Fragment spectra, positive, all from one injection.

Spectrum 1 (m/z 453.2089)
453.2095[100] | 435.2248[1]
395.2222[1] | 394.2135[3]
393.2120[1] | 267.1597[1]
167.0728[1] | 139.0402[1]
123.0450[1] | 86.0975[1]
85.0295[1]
Unknown. Eluted at 130 s.

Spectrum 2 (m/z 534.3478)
534.3498[5] "C23H52NO12+ (precursor)" | 517.3218[9] "C23H49O12+ (NH3 lost)"
267.1561[6] | 211.1692[5] "C13H23O2+"
177.1121[18] "C8H17O4+" | 147.1015[37] "C7H15O3+"
135.1166[4] "C10H15+" | 134.0893[4]
133.0859[60] "C6H13O3+" | 104.0790[7]
103.0757[100] "C5H11O2+" | 90.0634[5]
89.0602[87] "C4H9O2+" | 87.0445[9] "C4H7O2+"
Ion C23H52NO12+, likely [M+NH4]+ of C23H48O12; structure open. Class: Organooxygen compounds. Eluted at 156 s.
Candidates for C23H48O12 [M+NH4]+, with the chance of each: COCCOCCOCCOCCOCCOCCOCCOCCOCCOCCOCCO (0.47); not listed (0.53)

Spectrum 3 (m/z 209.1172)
191.1064[72] "C12H15O2+ (H2O lost)" | 163.1115[57] "C11H15O+ (CH2O2 lost)"
153.0909[21] "C9H13O2+ (C3H4O lost)" | 149.0596[100] "C9H9O2+ (C3H8O lost)"
145.1010[44] "C11H13+ (CH2O2 + H2O lost)" | 135.1167[20] "C10H15+ (C2H2O3 lost)"
133.1012[22] "C10H13+ (C2H4O3 lost)" | 111.0442[34] "C6H7O2+ (C6H10O lost)"
109.0650[43] "C7H9O+" | 107.0857[21] "C8H11+"
105.0338[44] "C7H5O+" | 99.0444[25] "C5H7O2+"
93.0703[27] "C7H9+" | 83.0496[29] "C5H7O+"
Composition C12H17O3+; not identified further. Eluted at 185 s.

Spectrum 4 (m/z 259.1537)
259.1535[100] "C13H23O5+ (precursor)" | 215.1273[31]
203.1275[72] "C10H19O4+ (C3H4O lost)" | 185.1172[9] "C10H17O3+ (C3H6O2 lost)"
140.1150[9] | 139.1116[72] "C9H15O+"
121.1013[54] "C9H13+" | 107.0858[9] "C8H11+"
97.1015[19] "C7H13+" | 97.0652[12] "C6H9O+"
95.0859[13] "C7H11+" | 93.0703[18] "C7H9+"
81.0704[23] "C6H9+" | 79.0548[9] "C6H7+"
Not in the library, but it fragments like 10-Methoxy-10-oxodecanoic acid (COC(=O)CCCCCCCCC(=O)O) offset by +42.0106 = +C2H2O. Formula C13H22O5, [M+H]+. The formula is firmer than the structure. Eluted at 183 s.

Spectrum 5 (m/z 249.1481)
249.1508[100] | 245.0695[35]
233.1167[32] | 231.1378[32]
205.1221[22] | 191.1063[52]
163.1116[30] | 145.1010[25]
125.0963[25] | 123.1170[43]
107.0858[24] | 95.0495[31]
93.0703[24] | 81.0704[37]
No confident match or formula. Eluted at 169 s.

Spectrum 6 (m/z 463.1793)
332.1421[23] | 331.1384[99] "C15H23O8+"
317.1229[69] "C14H21O8+" | 203.0912[100] "C9H15O5+"
189.0757[25] "C8H13O5+" | 185.0807[76] "C9H13O4+"
147.0652[29] "C6H11O4+" | 133.0859[37] "C6H13O3+"
129.0547[63] "C6H9O3+" | 115.0392[21] "C5H7O3+"
111.0443[92] "C6H7O2+" | 101.0601[57] "C5H9O2+"
89.0602[55] "C4H9O2+" | 87.0445[30] "C4H7O2+"
Composition C20H31O12+; not identified further. Eluted at 191 s.

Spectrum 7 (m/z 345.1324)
309.1115[12] "C19H17O4+ (2 H2O lost)" | 291.1011[13] "C19H15O3+ (3 H2O lost)"
273.0905[8] "C19H13O2+ (H8O4 lost)" | 264.1095[4]
263.1062[17] "C18H15O2+ (CH6O4 lost)" | 253.0853[5] "C16H13O3+ (C3H8O3 lost)"
249.0906[7] "C17H13O2+ (C2H8O4 lost)" | 245.0957[7] "C18H13O+"
226.0942[7] | 225.0908[33] "C15H13O2+"
223.0751[4] "C15H11O2+" | 212.0784[18]
211.0752[100] "C14H11O2+" | 151.0389[4]
Ion C19H21O6+, likely [M+H]+ of C19H20O6; structure open. Eluted at 145 s.
Candidates for C19H20O6 [M+H]+, with the chance of each: carpinontriol B, O=C1CCc2ccc(O)c(c2)-c2cc(ccc2O)CC(O)C(O)C1O (0.13); Carpinontriol A, O=C1CC(O)C(O)Cc2ccc(O)c(c2)-c2cc(ccc2O)CC1O (0.11); O=C1CC(O)Cc2ccc(O)c(c2)-c2cc(ccc2O)CC(O)C1O (0.04); not listed (0.72)

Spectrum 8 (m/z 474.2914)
474.2974[21] | 430.2343[9]
429.2323[35] "C18H37O11+ (C2H7N lost)" | 235.1175[12] "C10H19O6+"
216.1221[7] "C10H18NO4+" | 191.0910[12] "C8H15O5+"
177.1145[28] "C11H15NO+•" | 175.0965[9] "C8H15O4+"
147.0652[16] "C6H11O4+" | 133.0859[76] "C6H13O3+"
131.0704[13] "C6H11O3+" | 103.0393[100] "C4H7O3+"
89.0602[84] "C4H9O2+" | 87.0446[32] "C4H7O2+"
Composition C20H44NO11+; not identified further. Eluted at 131 s.

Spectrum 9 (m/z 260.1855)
260.1848[50] "C13H26NO4+ (precursor)" | 243.1786[17]
242.1747[99] "C13H24NO3+ (H2O lost)" | 225.1480[15] "C13H21O3+ (H2O + NH3 lost)"
189.1120[17] "C9H17O4+ (C4H9N lost)" | 170.1174[87] "C9H16NO2+ (C4H10O2 lost)"
167.1064[28] "C10H15O2+ (C3H11NO2 lost)" | 155.1064[22] "C9H15O2+"
139.1116[15] "C9H15O+" | 125.0962[30]
107.0858[28] "C8H11+" | 97.1015[19] "C7H13+"
95.0859[14] "C7H11+" | 90.0918[100] "C4H12NO+"
Composition C13H26NO4+; not identified further. Eluted at 168 s.

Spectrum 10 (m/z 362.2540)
326.2319[71] "C18H32NO4+ (2 H2O lost)" | 308.2213[40] "C18H30NO3+ (3 H2O lost)"
280.2264[26] "C17H30NO2+ (CH6O4 lost)" | 252.2035[20]
251.2001[90] "C16H27O2+" | 233.1896[41] "C16H25O+"
215.1791[29] "C16H23+" | 135.1167[23] "C10H15+"
123.1168[22] "C9H15+" | 121.1012[24] "C9H13+"
109.1013[62] "C8H13+" | 95.0858[70] "C7H11+"
81.0703[49] "C6H9+" | 76.0398[100] "C2H6NO2+"
Ion C18H36NO6+, likely [M+H]+ of C18H35NO6; structure open. Class: Carboxylic acids and derivatives. Eluted at 173 s.
Candidates for C18H35NO6 [M+H]+, with the chance of each: O=C(O)CNC(=O)CCCCCCCC(O)C(O)CCCCCCO (in silico) (0.16); not listed (0.84)

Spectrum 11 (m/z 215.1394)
215.1400[9] "C10H19N2O3+ (precursor)" | 173.1366[5]
172.1330[40] "C9H18NO2+ (HNCO lost)" | 156.1015[17] "C8H14NO2+ (C2H5NO lost)"
155.1258[12] | 155.1064[7] "C9H15O2+ (CH4N2O lost)"
154.1225[100] "C9H16NO+ (CH3NO2 lost)" | 153.0910[4] "C9H13O2+ (CH6N2O lost)"
138.0908[4] "C8H12NO+ (C2H7NO2 lost)" | 137.0960[19] "C9H13O+ (CH6N2O2 lost)"
136.1120[3] | 119.0856[4] "C9H11+ (CH8N2O3 lost)"
109.1014[20] "C8H13+" | 95.0859[12] "C7H11+"
Ion C10H19N2O3+, likely [M+H]+ of C10H18N2O3; structure open. Eluted at 134 s.
Candidates for C10H18N2O3 [M+H]+, with the chance of each: Dethiobiotin, CC1NC(=O)NC1CCCCCC(=O)O (0.39); 2-[1-[(carbamoylamino)methyl]cyclohexyl]acetic acid, NC(=O)NCC1(CC(=O)O)CCCCC1 (0.04); not listed (0.57)

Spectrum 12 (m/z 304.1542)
304.1540[65] "C17H22NO4+ (precursor)" | 272.1278[1] "C16H18NO3+ (CH4O lost)"
183.1208[12] | 182.1174[100] "C10H16NO2+"
151.0755[1] | 150.0912[6] "C9H12NO+"
122.0965[2] "C8H12N+" | 119.0493[3] "C8H7O+"
108.0811[3] "C7H10N+" | 105.0338[6] "C7H5O+ benzoyl"
91.0546[1] "C7H7+" | 82.0656[11] "C5H8N+"
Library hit: Cocaine; C17H21NO4; [M+H]+; COC(=O)C1C(OC(=O)c2ccccc2)CC2CCC1N2C. Compound class: Benzenoids / Benzene and substituted derivatives. Eluted at 158 s.

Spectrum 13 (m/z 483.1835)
483.1834[100] "C21H32NaO11+ (precursor)" | 351.1429[1]
335.1011[1] | 303.0873[1]
275.0745[1] "C9H16NaO8+" | 138.0632[1]
137.0597[1] "C8H9O2+"
Ion C21H32NaO11+, likely [M+Na]+ of C21H32O11; structure open. Eluted at 133 s.

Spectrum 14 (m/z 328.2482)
328.2479[100] "C18H34NO4+ (precursor)" | 277.1841[4]
167.1066[4] "C10H15O2+" | 140.1432[11] "C9H18N+"
125.0962[7] | 123.1169[24] "C9H15+"
109.0650[5] "C7H9O+" | 107.0858[7] "C8H11+"
99.0444[8] "C5H7O2+" | 95.0859[6] "C7H11+"
95.0496[4] "C6H7O+" | 93.0703[5] "C7H9+"
84.0813[6] "C5H10N+" | 81.0704[11] "C6H9+"
Tentative composition C18H34NO4+. Eluted at 180 s.

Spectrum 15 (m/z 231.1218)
231.1223[66] "C11H19O5+ (precursor)" | 214.1153[7]
213.1118[48] "C11H17O4+ (H2O lost)" | 176.0997[10]
175.0963[92] "C8H15O4+ (C3H4O lost)" | 157.0858[36] "C8H13O3+ (C3H6O2 lost)"
139.0752[11] "C8H11O2+ (C3H8O3 lost)" | 129.0910[13] "C7H13O2+"
114.1279[9] | 111.0807[60] "C7H11O+"
95.0859[7] "C7H11+" | 93.0703[7] "C7H9+"
84.0893[7] | 83.0860[100] "C6H11+"
Composition C11H19O5+; not identified further. Eluted at 136 s.

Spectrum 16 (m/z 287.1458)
287.1462[100] "C12H24NaO6+ (precursor)" | 253.1420[4]
235.1322[7] | 217.1220[8]
216.1284[3] | 215.1252[22] "C9H20NaO4+ (C3H4O2 lost)"
211.1326[3] "C12H19O3+ (H5NaO3 lost)" | 207.1376[3]
193.1225[3] "C12H17O2+ (H7NaO4 lost)" | 181.0493[5]
167.1066[4] "C10H15O2+" | 147.1167[3] "C11H15+"
121.0650[5] "C8H9O+" | 107.0858[3] "C8H11+"
Ion C12H24NaO6+, likely [M+Na]+ of C12H24O6; structure open. Eluted at 153 s.
Candidates for C12H24O6 [M+Na]+, with the chance of each: 3-[2-[2-(2-propoxyethoxy)ethoxy]ethoxy]propanoic acid, CCCOCCOCCOCCOCCC(=O)O (0.14); not listed (0.86)

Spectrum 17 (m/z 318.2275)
300.2169[10] "C16H30NO4+ (H2O lost)" | 283.2102[13]
282.2058[53] "C16H28NO3+ (2 H2O lost)" | 207.1741[33] "C14H23O+"
189.1636[47] "C14H21+" | 133.1011[16] "C10H13+"
123.1168[14] "C9H15+" | 121.1012[10] "C9H13+"
119.0857[10] "C9H11+" | 109.1014[27] "C8H13+"
107.0858[15] "C8H11+" | 95.0859[29] "C7H11+"
81.0704[20] "C6H9+" | 76.0399[100] "C2H6NO2+"
Ion C16H32NO5+, likely [M+H]+ of C16H31NO5; structure open. Class: Carboxylic acids and derivatives. Eluted at 177 s.

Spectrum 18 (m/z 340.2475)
340.2479[100] "C19H34NO4+ (precursor)" | 201.1117[5] "C10H17O4+"
165.0907[3] "C10H13O2+" | 140.1433[32] "C9H18N+"
137.0960[4] "C9H13O+" | 123.1169[11] "C9H15+"
114.0916[14] "C6H12NO+" | 111.0807[4] "C7H11O+"
109.0652[4] "C7H9O+" | 99.0445[5] "C5H7O2+"
95.0859[4] "C7H11+" | 89.0602[6]
84.0813[4] "C5H10N+" | 81.0704[5] "C6H9+"
Composition C19H34NO4+; not identified further. Eluted at 163 s.

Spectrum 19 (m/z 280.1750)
246.1413[14] | 245.1380[83] "C12H21O5+ (H2O + NH3 lost)"
228.1308[16] | 227.1274[100] "C12H19O4+ (2 H2O + NH3 lost)"
190.1152[8] | 189.1119[65] "C9H17O4+ (C3H9NO2 lost)"
171.1013[15] "C9H15O3+" | 153.0908[5] "C9H13O2+"
135.0804[5] "C9H11O+" | 126.0994[5]
125.0961[49] | 107.0858[8] "C8H11+"
97.1015[29] "C7H13+" | 83.0860[7] "C6H11+"
Ion C12H26NO6+, likely [M+NH4]+ of C12H22O6; structure open. Eluted at 161 s.

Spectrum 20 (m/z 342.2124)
325.1856[5] "C14H29O8+ (NH3 lost)" | 325.0920[2]
182.0531[2] | 181.0493[26] "C9H9O4+"
177.1121[2] | 155.0701[2]
133.0859[7] "C6H13O3+" | 103.0756[2]
103.0393[2] | 95.0496[1]
89.0601[12] "C4H9O2+" | 88.0478[5]
87.0445[100] "C4H7O2+" | 81.0341[2]
Ion C14H32NO8+, likely [M+NH4]+ of C14H28O8; structure open. Eluted at 134 s.
Candidates for C14H28O8 [M+NH4]+, with the chance of each: formylmethyl hexaethylene glycol, O=CCOCCOCCOCCOCCOCCOCCO (0.16); not listed (0.84)

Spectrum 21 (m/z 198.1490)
198.1487[100] "C11H20NO2+ (precursor)" | 170.1538[16] "C10H20NO+ (CO lost)"
153.1273[34] "C10H17O+ (CH3NO lost)" | 152.1433[62] "C10H18N+ (CH2O2 lost)"
140.0466[23] | 135.1168[78] "C10H15+ (CH5NO2 lost)"
111.1171[13] "C8H15+ (C3H5NO2 lost)" | 109.1014[13] "C8H13+ (C3H7NO2 lost)"
107.0858[28] "C8H11+ (C3H9NO2 lost)" | 100.0760[15] "C5H10NO+ (C6H10O lost)"
97.0651[23] "C6H9O+" | 95.0859[19] "C7H11+"
93.0703[24] "C7H9+" | 81.0704[17] "C6H9+"
Composition C11H20NO2+; not identified further. Eluted at 182 s.

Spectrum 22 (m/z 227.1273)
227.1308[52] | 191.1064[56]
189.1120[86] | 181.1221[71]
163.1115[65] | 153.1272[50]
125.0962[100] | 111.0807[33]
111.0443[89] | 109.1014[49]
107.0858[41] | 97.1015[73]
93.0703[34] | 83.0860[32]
Unknown. Eluted at 184 s.

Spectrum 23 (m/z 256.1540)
241.1430[44] | 221.1167[59] "C13H17O3+ (H2O + NH3 lost)"
193.1223[43] "C12H17O2+ (CH5NO2 lost)" | 181.1220[45] "C11H17O2+ (C2H5NO2 lost)"
179.1066[43] "C11H15O2+ (C2H7NO2 lost)" | 137.0961[45] "C9H13O+"
121.1012[55] "C9H13+" | 109.1015[43] "C8H13+"
107.0494[50] "C7H7O+" | 101.0600[43] "C5H9O2+"
99.0444[39] "C5H7O2+" | 95.0859[100] "C7H11+"
93.0702[47] "C7H9+" | 81.0704[40] "C6H9+"
Composition C13H22NO4+; not identified further. Eluted at 177 s.

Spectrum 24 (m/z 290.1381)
290.1381[77] "C16H20NO4+ (precursor)" | 272.1273[4] "C16H18NO3+ (H2O lost)"
169.1051[11] | 168.1017[100] "C9H14NO2+"
150.0912[6] "C9H12NO+" | 139.0389[3]
124.1121[3] "C8H14N+" | 123.0441[1]
122.0965[1] "C8H12N+" | 119.0492[3] "C8H7O+"
106.0370[1] | 105.0337[14] "C7H5O+ benzoyl"
93.0702[2] "C7H9+" | 82.0656[6] "C5H8N+"
Benzoylecgonine, C16H19NO4, [M+H]+, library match (level 2). SMILES CN1C2CCC1C(C(=O)O)C(OC(=O)c1ccccc1)C2. Belongs to Benzenoids / Benzene and substituted derivatives. Eluted at 129 s.

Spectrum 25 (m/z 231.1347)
213.1250[9] | 189.1121[6] "C9H17O4+ (CH2N2 lost)"
175.0985[5] | 171.1227[12]
170.1174[100] "C9H16NO2+ (CH3NO2 lost)" | 167.1066[6]
153.0909[15] "C9H13O2+ (CH6N2O2 lost)" | 152.1068[17] "C9H14NO+ (CH5NO3 lost)"
149.0121[7] | 125.0961[11]
124.1122[18] "C8H14N+" | 107.0858[8] "C8H11+"
97.1015[8] "C7H13+" | 83.0861[7] "C6H11+"
Ion C10H19N2O4+, likely [M+H]+ of C10H18N2O4; structure open. Class: Fatty Acyls. Eluted at 160 s.
Candidates for C10H18N2O4 [M+H]+, with the chance of each: NC(=O)NC(=O)CCCCCCCC(=O)O (in silico) (0.22); not listed (0.78)

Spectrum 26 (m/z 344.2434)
326.2323[30] "C18H32NO4+ (H2O lost)" | 273.1667[40]
251.2002[41] "C16H27O2+ (C2H7NO3 lost)" | 233.1897[19] "C16H25O+"
182.0528[59] | 181.0493[51] "C9H9O4+"
163.0752[45] "C10H11O2+" | 137.0596[100] "C8H9O2+"
133.0647[22] "C9H9O+" | 109.1014[34] "C8H13+"
95.0859[37] "C7H11+" | 83.0860[18] "C6H11+"
81.0704[25] "C6H9+" | 76.0399[47] "C2H6NO2+"
Ion C18H34NO5+, likely [M+H]+ of C18H33NO5; structure open. Class: Carboxylic acids and derivatives. Eluted at 174 s.
Candidates for C18H33NO5 [M+H]+, with the chance of each: O=C(O)CNC(=O)CCCCCCCCC(=O)CCCCCCO (in silico) (0.13); not listed (0.87)

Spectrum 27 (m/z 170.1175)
170.1173[73] "C9H16NO2+ (precursor)" | 153.0908[22] "C9H13O2+ (NH3 lost)"
142.1225[37] "C8H16NO+ (CO lost)" | 135.0803[43] "C9H11O+ (H2O + NH3 lost)"
125.0961[100] | 124.1121[47] "C8H14N+ (CH2O2 lost)"
109.1014[13] "C8H13+ (CH3NO2 lost)" | 107.0858[87] "C8H11+ (CH5NO2 lost)"
97.1015[97] "C7H13+ (C2H3NO2 lost)" | 93.0703[20] "C7H9+ (C2H7NO2 lost)"
86.0605[12] "C4H8NO+ (C5H8O lost)" | 83.0860[59] "C6H11+ (C3H5NO2 lost)"
81.0704[13] "C6H9+ (C3H7NO2 lost)" | 79.0548[34] "C6H7+ (C3H9NO2 lost)"
Composition C9H16NO2+; not identified further. Eluted at 132 s.

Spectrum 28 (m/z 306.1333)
306.1332[100] "C16H20NO5+ (precursor)" | 289.1252[8]
288.1227[40] "C16H18NO4+ (H2O lost)" | 249.1093[3]
185.1000[3] | 184.0967[24] "C9H14NO3+"
143.0702[6] "C7H11O3+" | 140.1068[4] "C8H14NO+"
139.0388[3] "C7H7O3+" | 105.0338[23] "C7H5O+"
99.0445[3] "C5H7O2+" | 97.0844[4]
96.0812[51] "C6H10N+" | 94.0655[3] "C6H8N+"
Ion C16H20NO5+, likely [M+H]+ of C16H19NO5; structure open. Eluted at 145 s.
Candidates for C16H19NO5 [M+H]+, with the chance of each: CN1C2CCC1C(OC(=O)c1ccccc1)(C(=O)O)C(O)C2 (0.26); CN1C2CCC1(OC(=O)c1ccccc1)C(C(=O)O)C(O)C2 (0.06); CN1C2CCC1C(C(=O)O)(C(=O)c1ccccc1)C(O)(O)C2 (0.05); CN1C2CCC1C(O)(C(=O)O)C(OC(=O)c1ccccc1)C2 (in silico) (0.03); not listed (0.60)

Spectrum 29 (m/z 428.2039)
428.2034[25] "C17H35NO9P+ (precursor)" | 410.1928[7] "C17H33NO8P+ (H2O lost)"
245.1382[3] | 185.0767[7]
184.0732[100] "C5H15NO4P+" | 175.0962[2]
131.0704[2] | 125.0961[2]
124.9999[6] "C2H6O4P+" | 105.1105[5]
104.1073[83] "C5H14NO+" | 89.0601[2]
87.0445[7] "C4H7O2+" | 86.0969[15] "C5H12N+"
Lipid LPC 9:1;O2 (C17H34NO9P, [M+H]+); chains and positions are not fixed. Eluted at 136 s.

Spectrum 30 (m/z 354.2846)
310.2302[12] | 309.2268[62] "C15H33O6+ (C2H7N lost)"
294.1245[4] | 233.1743[6]
193.1434[7] "C9H21O4+" | 175.1328[37] "C9H19O3+"
125.0961[4] | 118.0946[8]
117.0912[100] "C6H13O2+" | 115.0755[5] "C6H11O2+"
107.0856[4] | 99.0809[5] "C6H11O+"
99.0444[5] "C5H7O2+" | 89.0601[5] "C4H9O2+"
Ion C17H40NO6+, likely [M+NH4]+ of C17H36O6; structure open. Eluted at 173 s.
Candidates for C17H36O6 [M+NH4]+, with the chance of each: CCOCC(C)OCC(C)OCC(C)OCC(C)OCC(C)O (0.17); CCOC(C)COC(C)COC(C)COC(C)COC(C)CO (0.05); not listed (0.78)

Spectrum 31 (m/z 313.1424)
295.1320[9] "C19H19O3+ (H2O lost)" | 295.0821[8]
278.1248[11] | 277.1219[37] "C19H17O2+ (2 H2O lost)"
259.1115[20] "C19H15O+ (3 H2O lost)" | 249.1305[8]
249.0941[19] | 237.0907[28] "C16H13O2+ (C3H8O2 lost)"
225.0910[8] "C15H13O2+ (C4H8O2 lost)" | 211.0752[25] "C14H11O2+"
209.1199[11] | 152.0422[10]
151.0389[100] "C8H7O3+" | 125.0598[8] "C7H9O2+"
Composition C19H21O4+; not identified further. Eluted at 157 s.

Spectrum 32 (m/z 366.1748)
349.1984[2] | 332.1415[8]
331.1381[40] "C15H23O8+ (H2O + NH3 lost)" | 204.0945[12]
203.0911[100] "C9H15O5+" | 186.0839[6]
185.0806[53] "C9H13O4+" | 147.0650[11] "C6H11O4+"
129.0546[28] "C6H9O3+" | 123.0804[3]
112.0475[3] | 111.0442[41] "C6H7O2+"
101.0600[22] "C5H9O2+" | 83.0496[6] "C5H7O+"
Ion C15H28NO9+, likely [M+NH4]+ of C15H24O9; structure open. Eluted at 154 s.
Candidates for C15H24O9 [M+NH4]+, with the chance of each: O=C(O)CCCCC(=O)OCC(CO)OC(=O)CCCCC(=O)O (0.30); O=C(O)CCCCC(=O)OCC(O)COC(=O)CCCCC(=O)O (in silico) (0.10); not listed (0.60)

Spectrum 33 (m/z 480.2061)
332.1417[21] | 331.1383[100] "C15H23O8+"
318.1261[16] | 317.1227[81] "C14H21O8+"
204.0946[9] | 203.0912[79] "C9H15O5+"
189.0756[21] "C8H13O5+" | 185.0807[54] "C9H13O4+"
147.0651[18] "C6H11O4+" | 129.0546[41] "C6H9O3+"
115.0391[13] "C5H7O3+" | 111.0443[54] "C6H7O2+"
101.0600[31] "C5H9O2+" | 87.0445[11] "C4H7O2+"
Ion C20H34NO12+, likely [M+NH4]+ of C20H30O12; structure open. Class: Glycerolipids. Eluted at 189 s.

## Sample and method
Listed for the study as a whole: Homo sapiens, environmental samples
Instrument: Orbitrap (Q-Exactive)
Study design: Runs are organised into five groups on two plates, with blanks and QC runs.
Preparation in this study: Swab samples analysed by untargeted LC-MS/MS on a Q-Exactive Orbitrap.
This injection: material: swab
MassIVE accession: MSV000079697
